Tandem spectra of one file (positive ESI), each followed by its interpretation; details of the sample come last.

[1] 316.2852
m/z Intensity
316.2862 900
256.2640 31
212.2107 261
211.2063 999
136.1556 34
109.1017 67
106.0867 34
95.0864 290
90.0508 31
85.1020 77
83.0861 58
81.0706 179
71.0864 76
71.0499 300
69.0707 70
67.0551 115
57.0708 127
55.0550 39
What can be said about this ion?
Fragments: 211.2063 C14H27O+, 71.0499 C4H7O+. Composition C18H38NO3+; not identified further. Estimated probability 0.98. Observed at 19.3 min.

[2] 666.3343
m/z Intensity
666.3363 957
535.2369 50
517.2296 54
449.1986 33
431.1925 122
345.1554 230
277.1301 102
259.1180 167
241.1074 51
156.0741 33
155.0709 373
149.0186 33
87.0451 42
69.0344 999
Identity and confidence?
Peaks explained: 345.1554 C16H25O8+, 259.1180 C12H19O6+, 155.0709 C8H11O3+, 69.0344 C4H5O+. Ion C30H52NO15+, likely [M+NH4]+ of C30H48O15; structure open. Class: Carboxylic acids and derivatives. Estimated probability 0.91. Observed at 19.4 min.
Chance of each structure for C30H48O15 [M+NH4]+: CCOC(=O)CC(C)OC(=O)CC(C)OC(=O)CC(C)OC(=O)CC(C)OC(=O)CC(C)OC(=O)CC(C)OC(=O)CC(C)O (in silico), p=0.22; none of these, p=0.78

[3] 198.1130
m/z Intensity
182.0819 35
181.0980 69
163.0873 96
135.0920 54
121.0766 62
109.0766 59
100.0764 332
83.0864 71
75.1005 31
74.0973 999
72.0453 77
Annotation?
Main product ions: 100.0764 C5H10NO+, 74.0973 C4H12N+, 72.0453 C3H6NO+. Composition C10H16NO3+; not identified further. Estimated probability 0.99. Observed at 19.4 min.

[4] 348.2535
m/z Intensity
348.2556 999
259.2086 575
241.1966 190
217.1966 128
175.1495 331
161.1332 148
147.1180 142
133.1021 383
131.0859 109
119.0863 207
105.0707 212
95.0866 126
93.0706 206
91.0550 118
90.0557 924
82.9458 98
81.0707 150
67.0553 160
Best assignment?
Peaks explained: 175.1495 C13H19+, 133.1021 C10H13+, 119.0863 C9H11+, 105.0707 C8H9+, 93.0706 C7H9+, 90.0557 C3H8NO2+. Composition C21H34NO3+; not identified further. Class: Carboxylic acids and derivatives. Estimated probability 1.00. Observed at 19.4 min.

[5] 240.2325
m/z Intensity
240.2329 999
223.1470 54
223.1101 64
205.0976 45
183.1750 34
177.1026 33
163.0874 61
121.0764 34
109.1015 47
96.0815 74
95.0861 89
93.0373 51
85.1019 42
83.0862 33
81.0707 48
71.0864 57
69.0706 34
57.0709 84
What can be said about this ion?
Fragment formulas: 95.0861 C7H11+, 57.0709 C4H9+. Composition C15H30NO+; not identified further. Estimated probability 0.92. Observed at 19.5 min.

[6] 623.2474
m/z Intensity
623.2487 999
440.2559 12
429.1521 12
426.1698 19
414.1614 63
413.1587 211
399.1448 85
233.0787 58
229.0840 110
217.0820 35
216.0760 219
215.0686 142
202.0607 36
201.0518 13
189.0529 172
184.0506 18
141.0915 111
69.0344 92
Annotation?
Assigned ions: 413.1587 C21H26NaO7+, 189.0529 C9H10NaO3+. Ion C32H40NaO11+, likely [M+Na]+ of C32H40O11; structure open. Estimated probability 0.99. Observed at 19.5 min.

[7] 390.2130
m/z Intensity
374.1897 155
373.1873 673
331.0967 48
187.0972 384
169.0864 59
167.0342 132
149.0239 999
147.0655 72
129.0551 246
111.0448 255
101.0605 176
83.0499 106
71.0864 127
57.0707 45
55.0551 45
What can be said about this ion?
Fragment formulas: 373.1873 C18H29O8+, 187.0972 C9H15O4+, 149.0239 C8H5O3+, 129.0551 C6H9O3+, 111.0448 C6H7O2+, 101.0605 C5H9O2+. Ion C18H32NO8+, likely [M+NH4]+ of C18H28O8; structure open. Estimated probability 0.92. Observed at 19.6 min.

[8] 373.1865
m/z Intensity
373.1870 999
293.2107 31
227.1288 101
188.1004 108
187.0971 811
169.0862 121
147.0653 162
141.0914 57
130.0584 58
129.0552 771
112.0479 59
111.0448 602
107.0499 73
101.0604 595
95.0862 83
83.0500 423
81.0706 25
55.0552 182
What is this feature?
Main product ions: 187.0971 C9H15O4+, 129.0552 C6H9O3+, 111.0448 C6H7O2+, 101.0604 C5H9O2+, 83.0500 C5H7O+, 55.0552 C4H7+. Composition C18H29O8+; not identified further. Estimated probability 0.96. Observed at 19.6 min.

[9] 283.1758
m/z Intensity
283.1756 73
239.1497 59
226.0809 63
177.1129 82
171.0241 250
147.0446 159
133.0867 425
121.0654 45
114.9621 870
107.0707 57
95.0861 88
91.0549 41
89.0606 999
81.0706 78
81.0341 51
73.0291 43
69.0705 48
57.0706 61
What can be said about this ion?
C12H26O7, seen as [M+H]+; assigned to Hexaethylene glycol, OCCOCCOCCOCCOCCOCCO. Class: Organooxygen compounds. Estimated probability 0.93. Observed at 19.6 min.
Chance of each structure for C12H26O7 [M+H]+: Hexaethylene glycol, OCCOCCOCCOCCOCCOCCO, p=0.93; none of these, p=0.07

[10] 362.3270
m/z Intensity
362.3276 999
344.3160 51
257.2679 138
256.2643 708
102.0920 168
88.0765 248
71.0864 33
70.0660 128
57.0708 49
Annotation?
Fragment formulas: 256.2643 C16H34NO+, 102.0920 C5H12NO+, 88.0765 C4H10NO+, 70.0660 C4H8N+. Ion C20H44NO4+, likely [M+H]+ of C20H43NO4; structure open. Estimated probability 0.97. Observed at 19.7 min.
Chance of each structure for C20H43NO4 [M+H]+: CCCCCCCCCCCCN(CCO)CCOCCOCCO (in silico), p=0.15; CCCCCCCCCCCCN(CCOCCO)CCOCCO, p=0.06; none of these, p=0.79

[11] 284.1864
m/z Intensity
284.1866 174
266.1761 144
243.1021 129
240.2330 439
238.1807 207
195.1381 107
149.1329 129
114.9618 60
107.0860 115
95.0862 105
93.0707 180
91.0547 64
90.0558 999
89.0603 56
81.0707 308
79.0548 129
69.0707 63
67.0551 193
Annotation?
Main product ions: 238.1807 C14H24NO2+, 90.0558 C3H8NO2+, 81.0707 C6H9+. Composition C15H26NO4+; not identified further. Class: Carboxylic acids and derivatives. Estimated probability 0.99. Observed at 19.7 min.

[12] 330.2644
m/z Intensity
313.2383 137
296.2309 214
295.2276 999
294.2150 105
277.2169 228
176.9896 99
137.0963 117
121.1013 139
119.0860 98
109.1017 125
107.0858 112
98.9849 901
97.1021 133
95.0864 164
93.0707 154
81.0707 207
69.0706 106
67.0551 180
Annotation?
Fragment formulas: 295.2276 C18H31O3+, 277.2169 C18H29O2+, 95.0864 C7H11+, 93.0707 C7H9+, 81.0707 C6H9+, 67.0551 C5H7+. Ion C18H36NO4+, likely [M+NH4]+ of C18H32O4; structure open. Estimated probability 0.98. Observed at 19.7 min.

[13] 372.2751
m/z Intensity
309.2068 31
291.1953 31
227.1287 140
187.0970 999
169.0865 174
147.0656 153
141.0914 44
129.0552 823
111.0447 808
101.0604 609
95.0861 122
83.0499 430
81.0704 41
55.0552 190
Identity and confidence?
Fragment formulas: 187.0970 C9H15O4+, 129.0552 C6H9O3+, 111.0447 C6H7O2+, 101.0604 C5H9O2+, 83.0499 C5H7O+, 55.0552 C4H7+. Ion C20H38NO5+, likely [M+NH4]+ of C20H34O5; structure open. Class: Fatty Acyls. Estimated probability 0.91. Observed at 19.8 min.

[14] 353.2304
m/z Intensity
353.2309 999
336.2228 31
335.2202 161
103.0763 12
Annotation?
Fragment formulas: 335.2202 C18H32NaO4+, 103.0763 C5H11O2+. Composition C18H34NaO5+; not identified further. Estimated probability 0.93. Observed at 19.8 min.

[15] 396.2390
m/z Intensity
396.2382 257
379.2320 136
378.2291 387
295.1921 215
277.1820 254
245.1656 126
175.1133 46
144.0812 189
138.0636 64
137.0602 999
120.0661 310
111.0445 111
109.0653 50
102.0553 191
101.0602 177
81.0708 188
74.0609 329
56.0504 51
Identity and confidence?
Assigned ions: 378.2291 C21H32NO5+, 295.1921 C17H27O4+, 277.1820 C17H25O3+, 137.0602 C8H9O2+, 120.0661 C4H10NO3+, 74.0609 C3H8NO+. Composition C21H34NO6+; not identified further. Class: Carboxylic acids and derivatives. Estimated probability 0.99. Observed at 19.9 min.

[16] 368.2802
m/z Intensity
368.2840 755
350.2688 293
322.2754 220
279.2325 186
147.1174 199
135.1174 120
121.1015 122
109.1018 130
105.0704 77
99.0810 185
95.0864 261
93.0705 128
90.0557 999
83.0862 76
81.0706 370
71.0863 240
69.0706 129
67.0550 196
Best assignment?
Assigned ions: 147.1174 C11H15+, 95.0864 C7H11+, 90.0557 C3H8NO2+, 81.0706 C6H9+, 71.0863 C5H11+, 67.0550 C5H7+. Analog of FA 19:2 amide of alanine; mass difference +1.9793, +O -CH2. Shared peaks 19, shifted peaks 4. That gives C21H37NO4 ([M+H]+). The scaffold is a hypothesis. Observed at 19.9 min.

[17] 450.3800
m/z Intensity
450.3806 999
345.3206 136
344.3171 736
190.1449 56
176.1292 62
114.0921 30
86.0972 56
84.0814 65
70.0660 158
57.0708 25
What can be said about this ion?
Fragment formulas: 344.3171 C20H42NO3+, 176.1292 C8H18NO3+, 84.0814 C5H10N+, 70.0660 C4H8N+. Composition C24H52NO6+; not identified further. Class: Organonitrogen compounds. Estimated probability 0.99. Observed at 19.9 min.

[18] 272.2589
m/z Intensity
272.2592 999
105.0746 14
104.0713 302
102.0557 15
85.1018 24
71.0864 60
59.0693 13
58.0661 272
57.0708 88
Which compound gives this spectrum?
Main product ions: 104.0713 C4H10NO2+, 58.0661 C3H8N+, 57.0708 C4H9+. Ion C16H34NO2+, likely [M+H]+ of C16H33NO2; structure open. Class: Carboxylic acids and derivatives. Estimated probability 0.91. Observed at 20.0 min.
Chance of each structure for C16H33NO2 [M+H]+: 2-(Dodecyldimethylammonio)acetate, CCCCCCCCCCCC[N+](C)(C)CC(=O)[O-], p=0.61; none of these, p=0.39

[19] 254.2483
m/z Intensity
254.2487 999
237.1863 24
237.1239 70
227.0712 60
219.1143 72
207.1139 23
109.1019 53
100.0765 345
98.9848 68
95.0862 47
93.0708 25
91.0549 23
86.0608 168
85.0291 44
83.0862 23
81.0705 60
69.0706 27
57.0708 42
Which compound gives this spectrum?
Fragment formulas: 100.0765 C5H10NO+, 86.0608 C4H8NO+. Composition C16H32NO+; not identified further. Estimated probability 0.94. Observed at 20.1 min.

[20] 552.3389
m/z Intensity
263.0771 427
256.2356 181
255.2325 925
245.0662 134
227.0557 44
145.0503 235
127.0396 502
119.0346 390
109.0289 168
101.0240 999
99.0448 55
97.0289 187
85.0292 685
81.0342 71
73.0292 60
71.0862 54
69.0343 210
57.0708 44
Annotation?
Peaks explained: 263.0771 C10H15O8+, 255.2325 C16H31O2+, 127.0396 C6H7O3+, 119.0346 C4H7O4+, 101.0240 C4H5O3+, 85.0292 C4H5O2+. Ion C26H50NO11+, likely [M+NH4]+ of C26H46O11; structure open. Estimated probability 0.99. Observed at 20.1 min.

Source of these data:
Source: Cyrtopodium glutiniferum
Mass spectrometer: Q Exactive Plus
Preparation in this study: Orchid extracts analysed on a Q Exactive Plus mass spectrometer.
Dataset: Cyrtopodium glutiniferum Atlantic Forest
